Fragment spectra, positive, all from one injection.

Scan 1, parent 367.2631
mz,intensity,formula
67.0544,20,C5H7+
69.0336,15,C4H5O+
69.0700,18,C5H9+
81.0700,19,C6H9+
93.0699,14,C7H9+
95.0856,24,C7H11+
105.0699,14,C8H9+
107.0856,25,C8H11+
109.0649,17,C7H9O+
109.1012,97,C8H13+
119.0856,17,C9H11+
121.1012,15,C9H13+
133.1013,13,C10H13+
145.1013,22,C11H13+
147.1169,13,C11H15+
157.1012,18,C12H13+
159.1169,18,C12H15+
171.1168,18,C13H15+
183.1170,16,C14H15+
185.1324,11,C14H17+
195.1171,16,C15H15+
197.1326,21,C15H17+
199.1119,12,C14H15O+
199.1483,14,C15H19+
201.1638,17,C15H21+
209.1325,15,C16H17+
211.1479,13,C16H19+
239.1793,16,C18H23+
253.1950,12,C19H25+
267.1744,16,C19H23O+
285.1849,12,C19H25O2+ loss of C6H10
293.1900,35,C21H25O+ loss of C4H10O
331.2422,14,C25H31+ loss of 2 H2O
349.2526,73,C25H33O+ loss of H2O
350.2560,12,
367.2632,100,C25H35O2+ precursor
Assignment: The ion is C25H35O2+. tR 430 s.

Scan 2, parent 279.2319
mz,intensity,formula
55.0546,4,C4H7+
67.0544,67,C5H7+
69.0700,9,C5H9+
79.0542,4,C6H7+
81.0699,100,C6H9+
83.0855,7,C6H11+
93.0699,6,C7H9+
95.0856,89,C7H11+
97.1012,5,C7H13+
107.0856,8,C8H11+
109.1012,67,C8H13+
121.1013,8,C9H13+
123.1168,51,C9H15+
133.1012,4,C10H13+
135.1169,8,C10H15+
137.1326,22,C10H17+
147.1169,5,C11H15+
149.0234,6,
149.1325,5,C11H17+
151.1481,6,C11H19+
159.1167,5,
163.1481,4,C12H19+
173.1325,7,
187.1482,5,
209.1537,5,C13H21O2+ loss of C5H10
223.1697,5,C14H23O2+ loss of C4H8
243.2109,6,C18H27+ loss of 2 H2O
261.2215,9,C18H29O+ loss of H2O
279.2318,65,C18H31O2+ precursor
Assignment: The ion is C18H31O2+. tR 432 s.

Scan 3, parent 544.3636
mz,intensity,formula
55.0546,9,C4H7+
57.0702,11,C4H9+
67.0544,9,C5H7+
69.0700,54,C5H9+
74.0237,15,C2H4NO2+
79.0543,8,C6H7+
81.0700,30,C6H9+
83.0856,20,C6H11+
88.0393,32,C3H6NO2+
93.0700,19,C7H9+
95.0856,28,C7H11+
97.1013,10,C7H13+
105.0700,8,C8H9+
107.0856,39,C8H11+
109.1013,20,C8H13+
116.0343,20,C4H6NO3+
119.0857,9,C9H11+
121.1012,17,C9H13+
123.1168,8,C9H15+
133.1013,8,C10H13+
134.0449,100,C4H8NO4+
135.1169,13,C10H15+
145.1013,14,C11H13+
149.1326,13,C11H17+
155.0856,12,C12H11+
157.1013,45,C12H13+
159.1168,8,C12H15+
161.0963,10,C11H13O+
163.1483,10,C12H19+
173.0963,49,C12H13O+
175.1119,56,C12H15O+
187.1119,22,C13H15O+
191.1068,11,C12H15O2+
215.1432,9,C15H19O+
269.1901,8,C19H25O+
377.3202,29,C28H41+
Assignment: Ion C32H50NO6+, likely [M+H]+ of C32H49NO6; structure open. tR 434 s.

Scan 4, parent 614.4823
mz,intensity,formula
57.0702,13,C4H9+
59.0494,100,C3H7O+
115.1118,22,C7H15O+
117.0910,10,C6H13O2+
173.1537,31,C10H21O2+
231.1954,4,C13H27O3+
Assignment: Ion C31H68NO10+, likely [M+NH4]+ of C31H64O10; structure open. Class: Organooxygen compounds. tR 435 s.
Possible structures for C31H64O10 [M+NH4]+ (probability): CCCCOCC(C)OCC(C)OCC(C)OCC(C)OCC(C)OCC(C)OCC(C)OCC(C)OCC(C)O, p=0.46 | CCCCOC(C)COC(C)COC(C)COC(C)COC(C)COC(C)COC(C)COC(C)COC(C)CO, p=0.09 | something else, p=0.45

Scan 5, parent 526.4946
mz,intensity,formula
127.1118,5,C8H15O+
184.1697,100,C11H22NO+
185.1731,6,
326.3052,6,C20H40NO2+
526.4944,96,C31H64N3O3+ precursor
Assignment: Ion C31H64N3O3+, likely [M+H]+ of C31H63N3O3; structure open. tR 436 s.
Possible structures for C31H63N3O3 [M+H]+ (probability): CCCCCCCC(=O)NCCCNCCCCNC(=O)CCCCCCCCCCCCCCCO (in silico), p=0.06 | CCCCCCCCCCCCCC(O)CC(=O)NCCCCNCCCNC(=O)CCCCCCC (in silico), p=0.04 | something else, p=0.90

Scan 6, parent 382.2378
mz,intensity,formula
74.0601,3,C3H8NO+
81.0700,11,C6H9+
93.0699,3,C7H9+
95.0856,4,C7H11+
98.0237,9,C4H4NO2+
100.0393,4,C4H6NO2+
109.1013,8,C8H13+
119.0856,5,C9H11+
145.1012,5,C11H13+
157.1012,3,C12H13+
171.1169,3,C13H15+
173.1326,3,C13H17+
183.1170,4,C14H15+
197.1328,4,C15H17+
199.1483,9,C15H19+
211.1481,6,C16H19+
213.1637,5,C16H21+
227.1432,5,C16H19O+
239.1795,14,C18H23+
240.1871,5,C18H24+•
241.1950,4,C18H25+
258.1488,6,C16H20NO2+
270.1490,9,C17H20NO2+
279.1741,6,C20H23O+
281.1901,7,C20H25O+
282.1488,4,C18H20NO2+
288.1597,5,C17H22NO3+ loss of C7H10
296.1646,9,C19H22NO2+ loss of C5H10O
300.1594,3,C18H22NO3+ loss of C6H10
302.1749,11,C18H24NO3+ loss of C6H8
307.1697,5,C21H23O2+ loss of C3H9NO
314.1751,19,C19H24NO3+ loss of C5H8
338.2115,15,C22H28NO2+ loss of C2H4O
340.1907,9,C21H26NO3+ loss of C3H6
364.2274,4,C24H30NO2+ loss of H2O
382.2375,100,C24H32NO3+ precursor
Assignment: The ion is C24H32NO3+. tR 438 s.

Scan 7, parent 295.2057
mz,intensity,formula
95.0856,5,C7H11+
107.0492,100,C7H7O+
108.0525,4,
145.1012,6,C11H13+
189.1638,11,C14H21+
295.2055,35,C21H27O+ precursor
Assignment: The ion is C21H27O+. tR 438 s.

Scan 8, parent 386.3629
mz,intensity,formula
60.0447,100,C2H6NO+
71.0856,5,C5H11+
74.0601,11,C3H8NO+
81.0699,4,C6H9+
95.0856,6,C7H11+
109.1012,8,C8H13+
130.1227,41,C7H16NO+
170.1176,13,C9H16NO2+
173.1325,9,C13H17+
191.1793,5,C14H23+
196.1333,7,
214.1074,27,
252.2686,4,C17H34N+
270.2793,5,C17H36NO+
282.2791,44,C18H36NO+
283.2828,5,
300.2896,60,C18H38NO2+ loss of C5H10O
301.2929,7,
368.2582,16,
368.3516,4,C23H46NO2+ loss of H2O
386.3625,64,C23H48NO3+ precursor
Assignment: The ion is C23H48NO3+. tR 439 s.

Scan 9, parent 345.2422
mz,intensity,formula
67.0544,17,C5H7+
69.0700,14,C5H9+
81.0700,22,C6H9+
93.0700,14,C7H9+
95.0492,100,C6H7O+
95.0855,31,C7H11+
107.0855,24,C8H11+
109.1012,88,C8H13+
119.0856,13,C9H11+
121.1012,29,C9H13+
123.0441,92,C7H7O2+
123.1168,11,C9H15+
125.0598,24,C7H9O2+
127.0754,10,C7H11O2+
133.1012,12,C10H13+
135.1169,34,C10H15+
141.0547,12,C7H9O3+
145.1012,15,C11H13+
147.1169,15,C11H15+
149.1325,15,C11H17+
155.0703,65,C8H11O3+
185.1324,12,C14H17+
187.1482,17,C14H19+
189.1638,42,C14H21+
191.1795,42,C14H23+
201.1639,15,C15H21+
203.1433,11,C14H19O+
213.1276,14,C15H17O+
231.1380,14,C15H19O2+
235.1299,10,
263.1637,10,C16H23O3+ loss of C6H10
267.2108,14,C20H27+ loss of C2H6O3
295.2055,45,C21H27O+ loss of CH6O2
313.2162,25,C21H29O2+ loss of CH4O
327.2318,35,C22H31O2+ loss of H2O
345.2425,62,C22H33O3+ precursor
Assignment: The ion is C22H33O3+. Class: Prenol lipids. tR 440 s.

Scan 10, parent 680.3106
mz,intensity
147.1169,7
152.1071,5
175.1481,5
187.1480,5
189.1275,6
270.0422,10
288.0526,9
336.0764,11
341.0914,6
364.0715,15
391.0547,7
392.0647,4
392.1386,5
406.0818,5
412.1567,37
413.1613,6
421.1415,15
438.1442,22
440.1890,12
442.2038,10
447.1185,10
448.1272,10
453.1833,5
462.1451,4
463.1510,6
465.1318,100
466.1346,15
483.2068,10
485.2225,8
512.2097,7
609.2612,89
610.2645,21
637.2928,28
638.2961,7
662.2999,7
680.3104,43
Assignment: Not annotated. tR 440 s.

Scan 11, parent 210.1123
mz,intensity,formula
112.0393,17,C5H6NO2+ loss of C6H10O
150.0546,4,C8H8NO2+ loss of C3H8O
151.0391,5,C8H7O3+ loss of C3H9N
154.0499,100,C7H8NO3+ loss of C4H8
155.0534,4,
168.0652,14,C8H10NO3+ loss of C3H6
169.0497,5,
170.0965,8,
182.0813,6,C9H12NO3+ loss of C2H4
210.1123,9,C11H16NO3+ precursor
Assignment: The ion is C11H16NO3+. tR 441 s.

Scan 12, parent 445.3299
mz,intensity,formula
55.0546,8,C4H7+
57.0702,18,C4H9+
67.0543,8,C5H7+
69.0700,100,C5H9+
70.0734,8,
81.0700,18,C6H9+
83.0856,34,C6H11+
88.0757,25,
93.0699,12,C7H9+
95.0855,17,C7H11+
97.1013,8,C7H13+
105.0699,9,C8H9+
107.0856,14,C8H11+
109.1013,14,C8H13+
119.0853,9,C9H11+
121.1013,10,C9H13+
123.1168,9,C9H15+
125.1328,12,C9H17+
131.0856,8,C10H11+
133.1012,13,C10H13+
135.1170,8,C10H15+
145.1013,17,C11H13+
147.1171,10,C11H15+
159.1169,12,C12H15+
161.1325,15,C12H17+
163.1114,7,C11H15O+
214.1075,24,
267.1743,9,
285.1855,12,C19H25O2+
344.3159,21,
381.3160,13,C27H41O+ loss of CH2O2 + H2O
390.0716,17,
391.3014,11,
409.3125,29,
426.3096,8,
427.3277,30,
Assignment: The ion is C28H45O4+. tR 441 s.
Possible structures for C28H44O4 [M+H]+ (probability): CC(C)C(C)C=CC(C)C1CCC2C1(C)CCC1C23OOC2(CC(O)CCC12C)C1OC13, p=0.08 | CC(C)C(C)C=CC(C)C1CCC2C1(C)CCC1C23OOC2(C=C3O)CC(O)CCC12C, p=0.03 | something else, p=0.89

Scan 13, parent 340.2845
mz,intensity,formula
55.0545,3,C4H7+
57.0702,4,C4H9+
60.0447,27,C2H6NO+
67.0544,3,C5H7+
69.0700,10,C5H9+
71.0856,2,C5H11+
81.0699,7,C6H9+
83.0855,11,C6H11+
93.0698,2,C7H9+
95.0855,7,C7H11+
97.1012,9,C7H13+
102.0914,4,C5H12NO+
107.0855,2,C8H11+
109.1012,5,C8H13+
111.1169,3,C8H15+
119.0856,2,C9H11+
121.1011,2,C9H13+
123.1168,3,C9H15+
133.1013,3,C10H13+
135.1169,2,C10H15+
137.0962,2,C9H13O+
142.1590,8,C9H20N+
147.1168,3,C11H15+
154.1225,3,C9H16NO+
161.1325,2,C12H17+
163.1481,2,C12H19+
172.1331,3,C9H18NO2+
175.1480,2,C13H19+
245.2265,4,C18H29+ loss of C2H9NO3
263.2368,6,C18H31O+ loss of C2H7NO2
280.2635,8,C18H34NO+ loss of C2H4O2
283.2632,5,C18H35O2+ loss of C2H3NO
298.2739,17,C18H36NO2+ loss of C2H2O
299.2776,2,
322.2738,4,C20H36NO2+ loss of H2O
340.2845,100,C20H38NO3+ precursor
Assignment: Ion C20H38NO3+, likely [M+H]+ of C20H37NO3; structure open. tR 442 s.

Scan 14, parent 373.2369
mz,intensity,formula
67.0544,4,C5H7+
69.0700,8,C5H9+
81.0699,19,C6H9+
83.0855,5,C6H11+
93.0699,5,C7H9+
95.0856,22,C7H11+
97.1013,9,C7H13+
107.0856,5,C8H11+
109.1012,24,C8H13+
121.1012,5,C9H13+
123.1168,28,C9H15+
135.1169,10,C10H15+
137.0598,7,C8H9O2+
137.1325,7,C10H17+
149.1325,17,C11H17+
178.0862,5,
181.0495,100,C9H9O4+
182.0530,5,
191.1795,6,C14H23+
195.0652,17,C10H11O4+
196.0970,10,
205.1951,8,C15H25+
207.0650,6,C11H11O4+
209.0808,7,C11H13O4+
223.0963,5,C12H15O4+
373.2364,56,C23H33O4+ precursor
Assignment: The ion is C23H33O4+. tR 443 s.

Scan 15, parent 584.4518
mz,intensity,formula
81.0700,11,C6H9+
84.0808,6,C5H10N+
102.0914,26,C5H12NO+
123.1169,28,C9H15+
145.0496,11,C6H9O4+
283.2633,41,C18H35O2+
284.2666,4,
340.3209,100,C21H42NO2+
341.3243,11,
366.3362,4,C23H44NO2+
584.4523,50,C33H62NO7+ precursor
Assignment: Ion C33H62NO7+, likely [M+H]+ of C33H61NO7; structure open. tR 444 s.
Possible structures for C33H61NO7 [M+H]+ (probability): CCCCCCCCCCCCCCCC(=O)OCCN1C(C)(C)CC(OC(=O)CCC(=O)OCCO)CC1(C)C (in silico), p=0.19 | something else, p=0.81

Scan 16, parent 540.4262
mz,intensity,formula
81.0699,12,C6H9+
84.0808,5,C5H10N+
102.0914,26,C5H12NO+
123.1168,37,C9H15+
283.2632,43,C18H35O2+
284.2666,4,
340.3208,100,C21H42NO2+
341.3241,12,
366.3365,4,C23H44NO2+
540.4262,63,C31H58NO6+ precursor
Assignment: The ion is C31H58NO6+. tR 445 s.

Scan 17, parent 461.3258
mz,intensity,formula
55.0546,5,C4H7+
57.0702,19,C4H9+
69.0700,100,C5H9+
81.0700,12,C6H9+
83.0856,27,C6H11+
95.0856,12,C7H11+
107.0856,7,C8H11+
109.1012,8,C8H13+
121.1012,6,C9H13+
125.1325,18,C9H17+
133.1012,8,C10H13+
135.1168,5,C10H15+
143.0703,37,C7H11O3+
145.0648,19,C10H9O+
145.1012,6,C11H13+
147.1168,5,C11H15+
149.1325,6,C11H17+
159.0805,22,C11H11O+
159.1168,6,C12H15+
205.0862,6,C12H13O3+
227.1794,8,C17H23+
255.1755,6,
273.1850,14,C18H25O2+
283.1695,11,
301.1796,12,C19H25O3+
343.2628,7,C23H35O2+
365.2838,42,C26H37O+ loss of C2H8O4
366.2871,7,
379.2992,9,C27H39O+ loss of CH6O4
383.2935,5,C26H39O2+ loss of C2H6O3
397.3090,6,C27H41O2+ loss of CH2O2 + H2O
407.2948,12,C28H39O2+ loss of 3 H2O
425.3053,46,C28H41O3+ loss of 2 H2O
426.3086,8,
443.3160,30,C28H43O4+ loss of H2O
444.3196,5,
Assignment: The ion is C28H45O5+. tR 446 s.

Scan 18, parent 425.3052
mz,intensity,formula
57.0702,19,C4H9+
69.0700,100,C5H9+
71.0856,17,C5H11+
81.0700,22,C6H9+
83.0856,37,C6H11+
93.0699,13,C7H9+
95.0856,23,C7H11+
107.0856,16,C8H11+
109.1013,14,C8H13+
119.0855,11,C9H11+
121.1012,10,C9H13+
125.1326,10,C9H17+
133.1013,10,C10H13+
145.0647,14,C10H9O+
145.1012,17,C11H13+
147.1168,11,C11H15+
149.1327,10,C11H17+
159.0805,14,C11H11O+
173.0963,12,C12H13O+
183.1170,11,C14H15+
195.1169,11,C15H15+
197.1327,11,C15H17+
237.1638,10,C18H21+
239.1432,18,C17H19O+
281.1580,12,
283.1691,16,C19H23O2+
299.1642,15,C19H23O3+
337.2159,15,C23H29O2+ loss of C5H12O
365.1933,19,
365.2839,29,C26H37O+ loss of C2H4O2
379.3002,16,C27H39O+ loss of CH2O2
389.2838,23,C28H37O+ loss of 2 H2O
406.3676,11,
407.2948,48,C28H39O2+ loss of H2O
408.2980,10,
425.3061,90,C28H41O3+ precursor
Assignment: The ion is C28H41O3+. tR 447 s.

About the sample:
Source: Alternaria
Acquired on: Q Exactive
Study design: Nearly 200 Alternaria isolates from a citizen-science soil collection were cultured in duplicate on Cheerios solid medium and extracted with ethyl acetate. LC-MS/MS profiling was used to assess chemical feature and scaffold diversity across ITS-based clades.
Material: fungal culture extract
Extract: ethyl acetate
Method: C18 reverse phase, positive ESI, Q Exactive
Time: 3 weeks
Title: Chemical and Genetic Fungal Diversity
